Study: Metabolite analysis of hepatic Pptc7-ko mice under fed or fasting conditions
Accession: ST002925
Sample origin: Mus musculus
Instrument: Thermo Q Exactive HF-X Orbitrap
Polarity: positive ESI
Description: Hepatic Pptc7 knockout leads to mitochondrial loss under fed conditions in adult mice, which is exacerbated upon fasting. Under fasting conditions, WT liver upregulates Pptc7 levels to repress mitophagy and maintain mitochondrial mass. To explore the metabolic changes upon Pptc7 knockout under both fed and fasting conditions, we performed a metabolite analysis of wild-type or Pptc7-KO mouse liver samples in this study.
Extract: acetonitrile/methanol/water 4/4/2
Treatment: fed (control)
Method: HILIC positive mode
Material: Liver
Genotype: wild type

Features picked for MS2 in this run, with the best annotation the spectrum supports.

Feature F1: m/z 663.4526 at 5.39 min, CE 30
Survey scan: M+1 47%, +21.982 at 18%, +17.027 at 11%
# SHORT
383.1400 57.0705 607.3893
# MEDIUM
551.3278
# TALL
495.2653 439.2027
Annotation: [M+H]+ of Tris(2,4-di-tert-butylphenyl)phosphate (C42H63O4P); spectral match. CC(C)(C)c1ccc(OP(=O)(Oc2ccc(C(C)(C)C)cc2C(C)(C)C)Oc2ccc(C(C)(C)C)cc2C(C)(C)C)c(C(C)(C)C)c1 No standard was run, so an isomer is possible.

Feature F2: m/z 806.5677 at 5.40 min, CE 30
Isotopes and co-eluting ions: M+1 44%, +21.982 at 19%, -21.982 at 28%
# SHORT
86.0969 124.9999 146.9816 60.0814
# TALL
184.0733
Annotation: phosphatidylcholine; PC 38:6; C46H80NO8P; [M+H]+.

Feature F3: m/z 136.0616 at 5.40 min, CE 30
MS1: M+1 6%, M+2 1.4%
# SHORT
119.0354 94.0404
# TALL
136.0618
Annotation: Ion formula C5H6N5+; adduct and structure open. Confidence 1.00.

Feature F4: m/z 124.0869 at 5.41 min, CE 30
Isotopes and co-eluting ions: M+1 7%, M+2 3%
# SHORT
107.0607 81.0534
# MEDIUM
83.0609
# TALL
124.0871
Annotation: Fragments: 107.0607 C6H7N2+, 83.0609 C4H7N2+. Ion formula C6H10N3+; adduct and structure open. Confidence 1.00.

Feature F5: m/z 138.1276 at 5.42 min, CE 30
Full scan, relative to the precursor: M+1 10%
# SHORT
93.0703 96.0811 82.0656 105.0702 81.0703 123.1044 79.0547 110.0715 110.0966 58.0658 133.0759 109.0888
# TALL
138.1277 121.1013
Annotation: Ion formula C9H16N+; adduct and structure open. Confidence 1.00.

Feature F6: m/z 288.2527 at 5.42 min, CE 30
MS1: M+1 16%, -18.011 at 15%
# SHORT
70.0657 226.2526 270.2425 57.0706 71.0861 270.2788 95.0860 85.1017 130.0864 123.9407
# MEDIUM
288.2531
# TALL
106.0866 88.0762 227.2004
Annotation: Fragment formulas: 227.2004 C14H27O2+, 106.0866 C4H12NO2+, 88.0762 C4H10NO+, 70.0657 C4H8N+. [M+H]+ of Lauryl diethanolamide (C16H33NO3); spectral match. CCCCCCCCCCCC(=O)N(CCO)CCO Chain isomers are possible.

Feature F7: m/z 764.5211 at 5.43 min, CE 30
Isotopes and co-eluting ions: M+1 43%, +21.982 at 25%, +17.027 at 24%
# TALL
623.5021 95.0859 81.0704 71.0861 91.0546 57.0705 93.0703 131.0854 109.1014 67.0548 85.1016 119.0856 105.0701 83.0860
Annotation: Level 3: PE 38:6 | C43H74NO8P | [M+H]+.

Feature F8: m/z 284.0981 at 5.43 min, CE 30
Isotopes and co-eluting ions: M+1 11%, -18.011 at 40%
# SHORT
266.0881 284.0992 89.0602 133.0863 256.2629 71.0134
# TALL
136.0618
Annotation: Likely formula C10H13N5O5 ([M+H]+, ion C10H14N5O5+). Confidence 0.99.

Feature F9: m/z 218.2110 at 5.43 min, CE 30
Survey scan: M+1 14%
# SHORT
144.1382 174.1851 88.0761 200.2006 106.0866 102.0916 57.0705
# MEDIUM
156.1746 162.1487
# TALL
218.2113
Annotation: Assigned ions: 174.1851 C10H24NO+, 162.1487 C8H20NO2+, 156.1746 C10H22N+, 144.1382 C8H18NO+. Ion formula C12H28NO2+; adduct and structure open. Confidence 1.00.

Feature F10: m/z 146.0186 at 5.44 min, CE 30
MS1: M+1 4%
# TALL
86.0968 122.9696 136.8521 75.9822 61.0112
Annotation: No annotation.

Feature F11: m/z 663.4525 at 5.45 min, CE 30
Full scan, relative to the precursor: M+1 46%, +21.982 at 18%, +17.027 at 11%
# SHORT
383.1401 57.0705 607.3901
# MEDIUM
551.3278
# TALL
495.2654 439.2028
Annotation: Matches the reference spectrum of Tris(2,4-di-tert-butylphenyl)phosphate. Formula C42H63O4P, ion [M+H]+, structure CC(C)(C)c1ccc(OP(=O)(Oc2ccc(C(C)(C)C)cc2C(C)(C)C)Oc2ccc(C(C)(C)C)cc2C(C)(C)C)c(C(C)(C)C)c1.

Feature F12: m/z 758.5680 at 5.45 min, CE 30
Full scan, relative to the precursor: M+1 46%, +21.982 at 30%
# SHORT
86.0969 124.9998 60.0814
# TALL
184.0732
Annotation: Assigned ions: 184.0732 C5H15NO4P+, 86.0969 C5H12N+. Lipid PC 34:2 (C42H80NO8P, [M+H]+); chains and positions are not fixed. Confidence 0.99.

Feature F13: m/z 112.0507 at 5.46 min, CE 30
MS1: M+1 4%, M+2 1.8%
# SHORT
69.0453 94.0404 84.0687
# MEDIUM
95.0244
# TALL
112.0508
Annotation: Ion formula C4H6N3O+; adduct and structure open. Possibly formed in the source. Confidence 1.00.

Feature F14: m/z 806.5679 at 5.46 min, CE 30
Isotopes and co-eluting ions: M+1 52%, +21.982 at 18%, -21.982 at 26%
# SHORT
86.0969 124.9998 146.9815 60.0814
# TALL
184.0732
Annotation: PC 38:6, C46H80NO8P, [M+H]+; phosphatidylcholine by its class-specific fragments.

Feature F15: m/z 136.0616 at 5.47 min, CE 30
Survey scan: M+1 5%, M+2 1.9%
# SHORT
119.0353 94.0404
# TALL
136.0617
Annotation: Ion formula C5H6N5+; adduct and structure open. Possibly formed in the source. Confidence 1.00.

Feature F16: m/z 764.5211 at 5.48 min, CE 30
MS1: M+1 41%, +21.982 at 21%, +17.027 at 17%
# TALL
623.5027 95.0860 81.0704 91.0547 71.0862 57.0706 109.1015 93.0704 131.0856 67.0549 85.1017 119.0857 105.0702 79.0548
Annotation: Level 3: PE 38:6 | C43H74NO8P | [M+H]+.

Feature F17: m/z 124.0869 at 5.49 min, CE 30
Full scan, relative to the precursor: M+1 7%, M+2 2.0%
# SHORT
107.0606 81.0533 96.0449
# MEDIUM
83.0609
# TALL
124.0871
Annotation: Ion formula C6H10N3+; adduct and structure open. Confidence 1.00.

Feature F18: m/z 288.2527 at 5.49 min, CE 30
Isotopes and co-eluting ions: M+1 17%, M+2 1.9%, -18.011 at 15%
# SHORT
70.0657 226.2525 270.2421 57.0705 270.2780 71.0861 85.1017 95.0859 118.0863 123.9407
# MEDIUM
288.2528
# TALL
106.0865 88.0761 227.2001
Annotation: Level 2: Lauryl diethanolamide | C16H33NO3 | [M+H]+ | CCCCCCCCCCCC(=O)N(CCO)CCO Chain, branch and double-bond positions are not determined.

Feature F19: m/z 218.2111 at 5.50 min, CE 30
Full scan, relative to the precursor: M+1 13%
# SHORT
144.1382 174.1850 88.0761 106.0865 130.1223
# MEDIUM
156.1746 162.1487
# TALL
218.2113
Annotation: Ion formula C12H28NO2+; adduct and structure open. Confidence 0.98.

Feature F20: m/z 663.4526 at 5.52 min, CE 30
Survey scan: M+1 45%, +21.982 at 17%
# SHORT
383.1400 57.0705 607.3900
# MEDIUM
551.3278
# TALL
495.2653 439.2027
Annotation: Assigned ions: 551.3278 C34H48O4P+, 495.2653 C30H40O4P+, 439.2027 C26H32O4P+. Tris(2,4-di-tert-butylphenyl)phosphate, C42H63O4P, [M+H]+, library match (level 2). SMILES CC(C)(C)c1ccc(OP(=O)(Oc2ccc(C(C)(C)C)cc2C(C)(C)C)Oc2ccc(C(C)(C)C)cc2C(C)(C)C)c(C(C)(C)C)c1

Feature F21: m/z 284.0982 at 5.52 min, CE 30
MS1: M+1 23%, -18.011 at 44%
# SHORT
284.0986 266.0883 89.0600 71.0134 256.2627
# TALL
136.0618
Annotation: Likely formula C10H13N5O5 ([M+H]+, ion C10H14N5O5+). Likely class: Purine nucleosides. Confidence 0.99.

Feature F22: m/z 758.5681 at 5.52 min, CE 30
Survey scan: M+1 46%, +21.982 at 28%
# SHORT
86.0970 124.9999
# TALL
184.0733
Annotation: Lipid PC 34:2 (C42H80NO8P, [M+H]+); chains and positions are not fixed. Confidence 0.99.

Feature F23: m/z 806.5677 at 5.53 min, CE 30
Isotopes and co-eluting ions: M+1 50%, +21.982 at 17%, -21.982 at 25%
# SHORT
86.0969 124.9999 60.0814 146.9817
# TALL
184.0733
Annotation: Peaks explained: 184.0733 C5H15NO4P+, 86.0969 C5H12N+. PC 38:6, C46H80NO8P, [M+H]+; phosphatidylcholine by its class-specific fragments. Only the total of carbons and double bonds is known.

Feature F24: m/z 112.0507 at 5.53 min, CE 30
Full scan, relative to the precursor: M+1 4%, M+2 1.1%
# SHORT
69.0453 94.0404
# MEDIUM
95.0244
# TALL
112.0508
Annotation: Peaks explained: 95.0244 C4H3N2O+, 94.0404 C4H4N3+, 69.0453 C3H5N2+. Ion formula C4H6N3O+; adduct and structure open. Possibly formed in the source. Confidence 1.00.

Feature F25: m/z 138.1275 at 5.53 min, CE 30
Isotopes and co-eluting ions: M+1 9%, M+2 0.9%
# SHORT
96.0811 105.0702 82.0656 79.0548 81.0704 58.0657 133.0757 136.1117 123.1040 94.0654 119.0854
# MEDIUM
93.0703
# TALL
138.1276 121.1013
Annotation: Assigned ions: 121.1013 C9H13+, 96.0811 C6H10N+, 93.0703 C7H9+, 82.0656 C5H8N+. Ion formula C9H16N+; adduct and structure open. Confidence 1.00.

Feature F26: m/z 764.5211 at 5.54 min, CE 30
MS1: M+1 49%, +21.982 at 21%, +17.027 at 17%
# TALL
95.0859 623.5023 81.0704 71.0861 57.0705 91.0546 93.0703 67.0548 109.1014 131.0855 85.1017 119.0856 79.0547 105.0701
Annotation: Fragment formulas: 95.0859 C7H11+, 81.0704 C6H9+, 71.0861 C5H11+, 57.0705 C4H9+. [M+H]+ of PE 38:6, C43H74NO8P (rule-based lipid annotation). Sum composition; the individual chains are not resolved.

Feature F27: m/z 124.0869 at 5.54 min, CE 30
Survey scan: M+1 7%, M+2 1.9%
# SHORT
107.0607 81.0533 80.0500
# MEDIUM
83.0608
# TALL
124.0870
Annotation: Fragment formulas: 107.0607 C6H7N2+, 83.0608 C4H7N2+, 80.0500 C5H6N+. Ion formula C6H10N3+; adduct and structure open. Confidence 0.99.

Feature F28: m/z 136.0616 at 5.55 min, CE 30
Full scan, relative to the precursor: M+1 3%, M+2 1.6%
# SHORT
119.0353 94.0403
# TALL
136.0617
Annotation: Ion formula C5H6N5+; adduct and structure open. Possibly formed in the source. Confidence 1.00.

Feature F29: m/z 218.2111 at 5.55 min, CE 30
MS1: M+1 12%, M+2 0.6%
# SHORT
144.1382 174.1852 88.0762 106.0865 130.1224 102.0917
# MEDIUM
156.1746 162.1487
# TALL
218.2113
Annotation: Ion formula C12H28NO2+; adduct and structure open. Confidence 0.98.

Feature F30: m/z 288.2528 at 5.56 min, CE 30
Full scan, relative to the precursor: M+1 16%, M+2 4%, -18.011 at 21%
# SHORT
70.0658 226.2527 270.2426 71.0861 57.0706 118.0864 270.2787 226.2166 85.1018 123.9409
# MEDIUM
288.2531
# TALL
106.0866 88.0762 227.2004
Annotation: C16H33NO3, seen as [M+H]+. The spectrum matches Lauryl diethanolamide, CCCCCCCCCCCC(=O)N(CCO)CCO (MSI level 2). Chain isomers are possible.

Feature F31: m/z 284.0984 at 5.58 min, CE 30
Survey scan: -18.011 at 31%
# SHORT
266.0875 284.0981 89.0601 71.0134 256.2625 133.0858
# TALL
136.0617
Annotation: Likely formula C10H13N5O5 ([M+H]+, ion C10H14N5O5+). Confidence 0.99.

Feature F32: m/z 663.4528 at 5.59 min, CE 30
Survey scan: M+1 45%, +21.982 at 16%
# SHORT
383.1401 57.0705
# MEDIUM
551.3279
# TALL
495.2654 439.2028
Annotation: Unassigned.

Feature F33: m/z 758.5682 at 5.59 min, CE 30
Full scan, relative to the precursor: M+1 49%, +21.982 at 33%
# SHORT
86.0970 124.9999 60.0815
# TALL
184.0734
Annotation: Lipid PC 34:2 (C42H80NO8P, [M+H]+); chains and positions are not fixed. Confidence 0.99.
